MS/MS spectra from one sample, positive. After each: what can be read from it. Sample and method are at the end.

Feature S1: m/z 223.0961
strong (>30%): 167.070 [C9H11O3+ (C3H4O lost)] 177.054 [C10H9O3+ (C2H6O lost)]
medium (5-30%): 113.964 149.060 [C9H9O2+ (C3H6O2 lost)] 181.050 [C9H9O4+ (C3H6 lost)] 131.974 103.039 [C4H7O3+] 163.097 121.065 [C8H9O+] 137.060 [C8H9O2+ (C4H6O2 lost)] 87.045 [C4H7O2+] 99.045 [C5H7O2+] 209.084 155.070 [C8H11O3+ (C4H4O lost)] 89.060 [C4H9O2+]
weak (<5%): 95.050 109.066 179.072 159.046 93.071 166.088 90.949
Call: Ion formula C12H15O4+; adduct and structure open. Confidence 0.99. Retention 0.5 min.

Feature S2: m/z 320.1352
strong (>30%): 141.054 [C7H9O3+] 109.029 [C6H5O2+]
medium (5-30%): 85.029 [C4H5O2+] 157.052 [C10H7NO+•] 145.050 [C6H9O4+] 97.029 [C5H5O2+] 125.025 127.041 142.060 195.125 99.045
weak (<5%): 86.097 234.992 173.130 137.061 97.066 111.045 110.033 274.070 158.054
Call: Ion C13H22NO8+, likely [M+NH4]+ of C13H18O8; structure open. Confidence 0.98. Retention 0.6 min.
Chance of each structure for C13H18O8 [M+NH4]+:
- Methoxybenzenediol + O-Hex, COc1cc(O)ccc1OC1OC(CO)C(O)C(O)C1O: 26%
- COc1cc(O)cc(OC2OC(CO)C(O)C(O)C2O)c1: 13%
- Tachioside, COc1cc(OC2OC(CO)C(O)C(O)C2O)ccc1O: 12%
- COc1ccc(O)c(OC2OC(CO)C(O)C(O)C2O)c1: 7%
- COc1c(O)cccc1OC1OC(CO)C(O)C(O)C1O: 6%
- other: 36%

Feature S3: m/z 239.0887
strong (>30%): 239.089 [C10H16NaO5+ (precursor)] 89.060 [C4H9O2+] 195.123
medium (5-30%): 133.086 103.039 [C4H7O3+] 88.040 181.048 [C7H10NaO4+ (C3H6O lost)] 95.051 194.946 81.071 99.046
weak (<5%): 221.082 171.013 217.963 164.109 163.077 195.082 95.087 107.072 189.045 109.066 150.056
Call: Ion formula C10H16NaO5+; adduct and structure open. This ion alone may not settle the call. Confidence 0.91. Retention 0.7 min.

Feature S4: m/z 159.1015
strong (>30%): 97.065 [C6H9O+ (C2H6O2 lost)] 113.964 141.091 [C8H13O2+ (H2O lost)]
medium (5-30%): 128.951 131.974 146.961 113.060 [C6H9O2+ (C2H6O lost)] 135.945 90.948 81.070 [C6H9+ (C2H6O3 lost)] 153.956 95.086 [C7H11+ (CH2O2 + H2O lost)] 123.081 98.068 137.987 141.055 125.961 125.003 88.969
weak (<5%): 107.951 114.972 142.095
Call: Ion C8H15O3+, likely [M+H]+ of C8H14O3; structure open. Confidence 0.96. Retention 0.7 min.

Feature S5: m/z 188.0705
strong (>30%): 146.060 [C9H8NO+ (C2H2O lost)] 188.073
medium (5-30%): 118.067 144.081 [C10H10N+ (CO2 lost)] 109.065 81.070 118.047 147.064 127.077 170.060 [C11H8NO+ (H2O lost)] 141.093 171.065 153.031 171.116 125.060 125.097 85.066 88.023 97.066 99.082 83.087 165.984
Call: Ion formula C11H10NO2+; adduct and structure open. Confidence 1.00. Retention 1.0 min.

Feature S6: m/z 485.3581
strong (>30%): 485.358 [C26H49N2O6+ (precursor)] 102.092 [C5H12NO+] 184.169 [C11H22NO+]
medium (5-30%): 302.196 [C15H28NO5+] 123.117 [C9H15+] 385.269 [C20H37N2O5+] 84.082 202.110
weak (<5%): 103.096 128.109 185.176 303.206
Call: Ion C26H49N2O6+, likely [M+H]+ of C26H48N2O6; structure open. Confidence 0.97. Retention 1.2 min.
Chance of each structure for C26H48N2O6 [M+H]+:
- CC1(C)CC(OC(=O)CCC(=O)OC2CC(C)(C)N(CCO)C(C)(C)C2)CC(C)(C)N1CCO: 49%
- CCON1C(C)(C)CC(OC(=O)CCC(=O)OC2CC(C)(C)N(OCC)C(C)(C)C2)CC1(C)C: 5%
- other: 46%

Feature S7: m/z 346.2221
strong (>30%): 102.092 [C5H12NO+] 346.222 [C17H32NO6+ (precursor)]
medium (5-30%): 123.117 [C9H15+] 103.095 81.070 [C6H9+] 145.049 [C6H9O4+]
weak (<5%): 84.081 [C5H10N+] 128.107 124.120
Call: Ion C17H32NO6+, likely [M+H]+ of C17H31NO6; structure open. Confidence 0.99. Retention 1.2 min.
Chance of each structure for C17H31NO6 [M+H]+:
- CC1(C)CC(OC(=O)CCC(=O)OCCO)CC(C)(C)N1CCO (in silico): 16%
- CC1(C)CC(OCCOC(=O)CCC(=O)O)CC(C)(C)N1CCO (in silico): 5%
- other: 79%

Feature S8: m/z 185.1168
strong (>30%): 125.096 107.086 [C8H11+ (C2H6O3 lost)] 85.065 [C5H9O+] 153.055 109.065 [C7H9O+ (C3H8O2 lost)]
medium (5-30%): 163.940 167.107 [C10H15O2+ (H2O lost)] 125.060 [C7H9O2+ (C3H8O lost)] 123.081 181.953 84.960 117.980 81.070 [C6H9+] 128.951 123.947 95.086 [C7H11+ (C3H6O3 lost)] 149.096 [C10H13O+ (2 H2O lost)] 111.081 [C7H11O+ (C3H6O2 lost)] 97.065 [C6H9O+ (C4H8O2 lost)] 79.055 [C6H7+] 121.101 93.071
Call: Ion formula C10H17O3+; adduct and structure open. Confidence 0.99. Retention 1.3 min.

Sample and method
Organism: Homo sapiens
Instrument: Q Exactive
Preparation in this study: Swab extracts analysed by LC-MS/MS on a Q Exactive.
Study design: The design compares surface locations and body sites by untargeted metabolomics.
Area: right
Material: skin swab
Project: MS Human habitat Group 3
Keywords: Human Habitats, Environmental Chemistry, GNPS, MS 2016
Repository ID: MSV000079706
